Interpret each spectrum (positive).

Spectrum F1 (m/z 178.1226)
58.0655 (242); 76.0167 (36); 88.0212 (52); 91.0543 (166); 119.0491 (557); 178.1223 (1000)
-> The ion is C11H16NO+. Class: Benzene and substituted derivatives. Observed at 9.8 min.
Peaks: m/z 178.1223 precursor; m/z 119.0491 C8H7O+ loss of C3H9N; m/z 91.0543 C7H7+ loss of C4H9NO; m/z 58.0655 C3H8N+
Structure candidates for C11H16NO [M]+, most likely first: (3-formylphenyl)methyl-trimethylazanium, C[N+](C)(C)Cc1cccc(C=O)c1 18%; (2-formylphenyl)methyl-trimethylazanium, C[N+](C)(C)Cc1ccccc1C=O 18%; trimethyl(phenacyl)azanium, C[N+](C)(C)CC(=O)c1ccccc1 16%; (4-formylphenyl)methyl-trimethylazanium, C[N+](C)(C)Cc1ccc(C=O)cc1 4%; not listed 44%

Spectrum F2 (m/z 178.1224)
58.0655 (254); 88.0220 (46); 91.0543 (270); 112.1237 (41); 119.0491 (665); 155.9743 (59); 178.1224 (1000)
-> The ion is C11H16NO+. Class: Benzene and substituted derivatives. Observed at 1.8 min.
Peaks: m/z 178.1224 precursor; m/z 119.0491 C8H7O+ loss of C3H9N; m/z 91.0543 C7H7+ loss of C4H9NO; m/z 58.0655 C3H8N+
Structure candidates for C11H16NO [M]+, most likely first: (3-formylphenyl)methyl-trimethylazanium, C[N+](C)(C)Cc1cccc(C=O)c1 18%; (2-formylphenyl)methyl-trimethylazanium, C[N+](C)(C)Cc1ccccc1C=O 18%; trimethyl(phenacyl)azanium, C[N+](C)(C)CC(=O)c1ccccc1 16%; (4-formylphenyl)methyl-trimethylazanium, C[N+](C)(C)Cc1ccc(C=O)cc1 4%; not listed 44%

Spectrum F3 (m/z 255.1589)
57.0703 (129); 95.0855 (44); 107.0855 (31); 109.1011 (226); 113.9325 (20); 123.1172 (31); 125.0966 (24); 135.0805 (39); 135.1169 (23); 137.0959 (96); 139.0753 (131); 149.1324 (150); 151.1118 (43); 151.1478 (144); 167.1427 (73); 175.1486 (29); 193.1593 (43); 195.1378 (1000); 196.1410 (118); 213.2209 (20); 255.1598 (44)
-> Ion C14H23O4+, likely [M+H]+ of C14H22O4; structure open. Observed at 10.3 min.
Peaks: m/z 255.1598 precursor; m/z 195.1378 C12H19O2+ loss of C2H4O2; m/z 193.1593 C13H21O+ loss of CH2O3; m/z 167.1427 C11H19O+ loss of C3H4O3; m/z 151.1478 C11H19+; m/z 151.1118 C10H15O+; m/z 149.1324 C11H17+; m/z 139.0753 C8H11O2+; m/z 137.0959 C9H13O+; m/z 109.1011 C8H13+; m/z 95.0855 C7H11+; m/z 57.0703 C4H9+

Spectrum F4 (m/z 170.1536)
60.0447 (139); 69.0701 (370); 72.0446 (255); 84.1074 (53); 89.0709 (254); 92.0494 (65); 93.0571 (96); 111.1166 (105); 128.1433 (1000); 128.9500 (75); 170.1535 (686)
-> The ion is C10H20NO+. Observed at 5.6 min.
Peaks: m/z 170.1535 precursor; m/z 128.1433 C8H18N+ loss of C2H2O; m/z 111.1166 C8H15+ loss of C2H5NO; m/z 72.0446 C3H6NO+ loss of C7H14; m/z 69.0701 C5H9+; m/z 60.0447 C2H6NO+

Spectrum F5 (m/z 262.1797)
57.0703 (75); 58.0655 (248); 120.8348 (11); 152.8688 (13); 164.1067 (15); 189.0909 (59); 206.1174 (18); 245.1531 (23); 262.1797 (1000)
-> The ion is C16H24NO2+. Observed at 5.8 min.
Peaks: m/z 262.1797 precursor; m/z 245.1531 C16H21O2+ loss of NH3; m/z 206.1174 C12H16NO2+ loss of C4H8; m/z 189.0909 C12H13O2+ loss of C4H11N; m/z 164.1067 C10H14NO+ loss of C6H10O; m/z 58.0655 C3H8N+; m/z 57.0703 C4H9+

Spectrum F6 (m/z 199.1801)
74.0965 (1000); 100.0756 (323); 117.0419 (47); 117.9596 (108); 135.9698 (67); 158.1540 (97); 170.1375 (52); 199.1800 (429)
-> Ion C11H23N2O+, likely [M+H]+ of C11H22N2O; structure open. Observed at 2.7 min.
Peaks: m/z 199.1800 precursor; m/z 158.1540 C9H20NO+ loss of C2H3N; m/z 100.0756 C5H10NO+ loss of C6H13N; m/z 74.0965 C4H12N+
Structure candidates for C11H22N2O [M+H]+, most likely first: 3-cyclohexyl-1,1-diethylurea, CCN(CC)C(=O)NC1CCCCC1 19%; not listed 81%

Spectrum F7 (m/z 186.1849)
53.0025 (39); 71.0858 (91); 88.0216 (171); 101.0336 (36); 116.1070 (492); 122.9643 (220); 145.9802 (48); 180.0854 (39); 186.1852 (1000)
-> Ion C11H24NO+, likely [M+H]+ of C11H23NO; structure open. Observed at 2.5 min.
Peaks: m/z 186.1852 precursor; m/z 116.1070 C6H14NO+ loss of C5H10; m/z 71.0858 C5H11+
Structure candidates for C11H23NO [M+H]+, most likely first: CCC(C)CNC(=O)C(C)C(C)C (in silico) 12%; N-[(2S)-2-methylbutyl]hexanamide, CCCCCC(=O)NCC(C)CC 8%; 3-methyl-N-(2-methylbutyl)pentanamide, CCC(C)CNC(=O)CC(C)CC 8%; N-pentylhexanamide, CCCCCNC(=O)CCCCC 7%; not listed 65%

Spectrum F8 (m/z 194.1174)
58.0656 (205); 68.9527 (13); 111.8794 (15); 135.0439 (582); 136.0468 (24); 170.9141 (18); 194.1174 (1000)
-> The ion is C11H16NO2+. Observed at 0.8 min.
Peaks: m/z 194.1174 precursor; m/z 135.0439 C8H7O2+ loss of C3H9N; m/z 58.0656 C3H8N+
Structure candidates for C11H16NO2 [M]+, most likely first: (4-carboxyphenyl)methyl-trimethylazanium, C[N+](C)(C)Cc1ccc(C(=O)O)cc1 30%; not listed 70%

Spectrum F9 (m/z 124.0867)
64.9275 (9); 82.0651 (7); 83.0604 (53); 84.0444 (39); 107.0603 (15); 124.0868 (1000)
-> The ion is C6H10N3+. Observed at 5.7 min.
Peaks: m/z 124.0868 precursor; m/z 107.0603 C6H7N2+ loss of NH3; m/z 83.0604 C4H7N2+ loss of C2H3N; m/z 82.0651 C5H8N+ loss of CH2N2

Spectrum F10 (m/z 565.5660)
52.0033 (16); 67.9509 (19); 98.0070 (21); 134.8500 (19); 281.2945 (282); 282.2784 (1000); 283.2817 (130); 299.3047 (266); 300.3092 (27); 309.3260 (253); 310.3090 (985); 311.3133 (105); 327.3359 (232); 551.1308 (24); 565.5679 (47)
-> Ion C36H73N2O2+, likely [M+H]+ of C36H72N2O2; structure open. Observed at 3.7 min.
Peaks: m/z 565.5679 precursor; m/z 327.3359 C20H43N2O+; m/z 310.3090 C20H40NO+; m/z 309.3260 C20H41N2+; m/z 299.3047 C18H39N2O+; m/z 282.2784 C18H36NO+; m/z 281.2945 C18H37N2+
Structure candidates for C36H72N2O2 [M+H]+, most likely first: N-[2-(hexadecanoylamino)ethyl]octadecanamide, CCCCCCCCCCCCCCCCCC(=O)NCCNC(=O)CCCCCCCCCCCCCCC 56%; not listed 44%

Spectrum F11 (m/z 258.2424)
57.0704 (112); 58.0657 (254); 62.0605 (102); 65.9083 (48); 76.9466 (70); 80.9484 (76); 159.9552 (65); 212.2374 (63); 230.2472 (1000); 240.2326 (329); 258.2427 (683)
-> Ion C15H32NO2+, likely [M+H]+ of C15H31NO2; structure open. Observed at 2.6 min.
Peaks: m/z 258.2427 precursor; m/z 240.2326 C15H30NO+ loss of H2O; m/z 230.2472 C14H32NO+ loss of CO; m/z 212.2374 C14H30N+ loss of CH2O2; m/z 62.0605 C2H8NO+; m/z 58.0657 C3H8N+; m/z 57.0704 C4H9+
Structure candidates for C15H31NO2 [M+H]+, most likely first: CCCCCCCCCCCCN(C=O)CCO (in silico) 20%; not listed 80%

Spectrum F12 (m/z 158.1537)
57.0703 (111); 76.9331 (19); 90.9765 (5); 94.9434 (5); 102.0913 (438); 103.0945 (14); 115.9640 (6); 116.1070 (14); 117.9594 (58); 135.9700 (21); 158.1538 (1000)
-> Ion C9H20NO+, likely [M+H]+ of C9H19NO; structure open. Observed at 2.3 min.
Peaks: m/z 158.1538 precursor; m/z 102.0913 C5H12NO+ loss of C4H8; m/z 57.0703 C4H9+

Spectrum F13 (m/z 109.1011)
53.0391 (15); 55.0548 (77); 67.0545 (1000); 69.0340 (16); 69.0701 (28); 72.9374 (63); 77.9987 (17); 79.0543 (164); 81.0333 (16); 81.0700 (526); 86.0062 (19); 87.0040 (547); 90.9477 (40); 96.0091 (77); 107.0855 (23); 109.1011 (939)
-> The ion is C8H13+. Observed at 2.0 min.
Peaks: m/z 109.1011 precursor; m/z 81.0700 C6H9+ loss of C2H4; m/z 79.0543 C6H7+ loss of C2H6; m/z 67.0545 C5H7+ loss of C3H6; m/z 55.0548 C4H7+ loss of C4H6

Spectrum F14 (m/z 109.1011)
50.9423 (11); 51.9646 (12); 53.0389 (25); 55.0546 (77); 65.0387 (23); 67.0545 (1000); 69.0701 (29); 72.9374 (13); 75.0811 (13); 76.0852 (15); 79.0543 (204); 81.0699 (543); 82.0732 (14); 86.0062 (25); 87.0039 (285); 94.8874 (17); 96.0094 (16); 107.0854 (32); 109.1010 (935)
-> The ion is C8H13+. Observed at 10.0 min.
Peaks: m/z 109.1010 precursor; m/z 81.0699 C6H9+ loss of C2H4; m/z 79.0543 C6H7+ loss of C2H6; m/z 67.0545 C5H7+ loss of C3H6; m/z 55.0546 C4H7+ loss of C4H6

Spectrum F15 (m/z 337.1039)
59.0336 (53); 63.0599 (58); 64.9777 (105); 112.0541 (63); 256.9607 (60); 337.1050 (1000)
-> Not annotated. Observed at 2.5 min.

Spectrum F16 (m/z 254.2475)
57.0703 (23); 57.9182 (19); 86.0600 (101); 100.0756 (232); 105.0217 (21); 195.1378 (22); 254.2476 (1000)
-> The ion is C16H32NO+. Observed at 10.4 min.
Peaks: m/z 254.2476 precursor; m/z 100.0756 C5H10NO+; m/z 86.0600 C4H8NO+; m/z 57.0703 C4H9+

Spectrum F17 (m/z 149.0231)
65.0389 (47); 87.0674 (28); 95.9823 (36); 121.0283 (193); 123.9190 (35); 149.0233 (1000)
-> The ion is C8H5O3+. Observed at 2.8 min.
Peaks: m/z 149.0233 precursor; m/z 121.0283 C7H5O2+ loss of CO; m/z 65.0389 C5H5+ loss of C3O3

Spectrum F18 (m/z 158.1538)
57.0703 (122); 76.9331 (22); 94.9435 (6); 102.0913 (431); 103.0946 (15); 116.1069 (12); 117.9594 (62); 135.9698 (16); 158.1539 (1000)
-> Ion C9H20NO+, likely [M+H]+ of C9H19NO; structure open. Observed at 10.3 min.
Peaks: m/z 158.1539 precursor; m/z 102.0913 C5H12NO+ loss of C4H8; m/z 57.0703 C4H9+

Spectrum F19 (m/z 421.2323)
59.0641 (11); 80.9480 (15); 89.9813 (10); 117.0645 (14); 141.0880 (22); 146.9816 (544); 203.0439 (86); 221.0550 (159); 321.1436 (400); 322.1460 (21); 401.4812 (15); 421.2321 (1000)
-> Ion C18H39NaO7P+, likely [M+Na]+ of C18H39O7P; structure open. Observed at 10.6 min.
Peaks: m/z 421.2321 precursor; m/z 321.1436 C12H27NaO6P+; m/z 221.0550 C6H15NaO5P+; m/z 203.0439 C6H13NaO4P+; m/z 146.9816 C2H5NaO4P+; m/z 141.0880 C6H14NaO2+
Structure candidates for C18H39O7P [M+Na]+, most likely first: Tri(butoxyethyl)phosphate, CCCCOCCOP(=O)(OCCOCCCC)OCCOCCCC 10%; not listed 90%

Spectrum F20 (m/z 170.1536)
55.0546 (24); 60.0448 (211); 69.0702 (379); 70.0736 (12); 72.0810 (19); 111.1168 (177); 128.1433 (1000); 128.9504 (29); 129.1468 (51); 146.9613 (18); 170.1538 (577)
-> The ion is C10H20NO+. Observed at 5.8 min.
Peaks: m/z 170.1538 precursor; m/z 128.1433 C8H18N+ loss of C2H2O; m/z 111.1168 C8H15+ loss of C2H5NO; m/z 69.0702 C5H9+; m/z 60.0448 C2H6NO+

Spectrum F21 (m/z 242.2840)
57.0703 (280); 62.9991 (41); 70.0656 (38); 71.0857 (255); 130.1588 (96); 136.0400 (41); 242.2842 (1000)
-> The ion is C16H36N+. Class: Organonitrogen compounds. Observed at 10.4 min.
Peaks: m/z 242.2842 precursor; m/z 130.1588 C8H20N+; m/z 71.0857 C5H11+; m/z 57.0703 C4H9+

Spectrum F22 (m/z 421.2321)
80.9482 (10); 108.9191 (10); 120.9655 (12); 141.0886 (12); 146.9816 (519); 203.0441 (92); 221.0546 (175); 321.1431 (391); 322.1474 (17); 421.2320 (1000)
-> Ion C18H39NaO7P+, likely [M+Na]+ of C18H39O7P; structure open. Observed at 2.6 min.
Peaks: m/z 421.2320 precursor; m/z 321.1431 C12H27NaO6P+; m/z 221.0546 C6H15NaO5P+; m/z 203.0441 C6H13NaO4P+; m/z 146.9816 C2H5NaO4P+

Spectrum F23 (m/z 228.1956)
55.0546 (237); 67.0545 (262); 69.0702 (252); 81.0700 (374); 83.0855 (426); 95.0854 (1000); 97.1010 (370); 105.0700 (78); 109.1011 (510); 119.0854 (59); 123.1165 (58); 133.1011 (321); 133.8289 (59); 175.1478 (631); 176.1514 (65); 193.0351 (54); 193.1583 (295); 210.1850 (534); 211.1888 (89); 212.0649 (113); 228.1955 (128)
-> The ion is C13H26NO2+. Observed at 2.3 min.
Peaks: m/z 228.1955 precursor; m/z 210.1850 C13H24NO+ loss of H2O; m/z 193.1583 C13H21O+ loss of H2O + NH3; m/z 175.1478 C13H19+ loss of 2 H2O + NH3; m/z 133.1011 C10H13+ loss of C3H13NO2; m/z 123.1165 C9H15+; m/z 119.0854 C9H11+; m/z 109.1011 C8H13+; m/z 105.0700 C8H9+; m/z 97.1010 C7H13+; m/z 95.0854 C7H11+; m/z 83.0855 C6H11+; m/z 81.0700 C6H9+; m/z 69.0702 C5H9+; m/z 67.0545 C5H7+; m/z 55.0546 C4H7+

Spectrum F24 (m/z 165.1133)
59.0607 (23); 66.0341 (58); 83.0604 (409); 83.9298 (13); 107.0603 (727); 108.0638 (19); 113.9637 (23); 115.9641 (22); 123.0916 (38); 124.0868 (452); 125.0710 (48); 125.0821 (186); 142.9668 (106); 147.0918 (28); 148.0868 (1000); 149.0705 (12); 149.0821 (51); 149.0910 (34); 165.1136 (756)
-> The ion is C8H13N4+. Observed at 5.9 min.
Peaks: m/z 165.1136 precursor; m/z 149.0821 C7H9N4+ loss of CH4; m/z 148.0868 C8H10N3+ loss of NH3; m/z 125.0821 C5H9N4+ loss of C3H4; m/z 124.0868 C6H10N3+ loss of C2H3N; m/z 107.0603 C6H7N2+ loss of C2H6N2; m/z 83.0604 C4H7N2+ loss of C4H6N2; m/z 66.0341 C4H4N+ loss of C4H9N3

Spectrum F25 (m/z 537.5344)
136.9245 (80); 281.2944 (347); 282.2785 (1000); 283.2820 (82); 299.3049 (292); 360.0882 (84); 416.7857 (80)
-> Ion C34H69N2O2+, likely [M+H]+ of C34H68N2O2; structure open. Class: Fatty Acyls. Observed at 5.1 min.
Peaks: m/z 299.3049 C18H39N2O+; m/z 282.2785 C18H36NO+; m/z 281.2944 C18H37N2+
Structure candidates for C34H68N2O2 [M+H]+, most likely first: N-[2-(hexadecanoylamino)ethyl]hexadecanamide, CCCCCCCCCCCCCCCC(=O)NCCNC(=O)CCCCCCCCCCCCCCC 57%; not listed 43%

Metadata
Instrument: Q Exactive
Study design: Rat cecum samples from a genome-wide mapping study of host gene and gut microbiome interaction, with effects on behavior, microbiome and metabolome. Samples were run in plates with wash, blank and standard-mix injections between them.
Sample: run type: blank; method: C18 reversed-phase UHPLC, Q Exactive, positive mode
Study: SEED - Rat Cecum
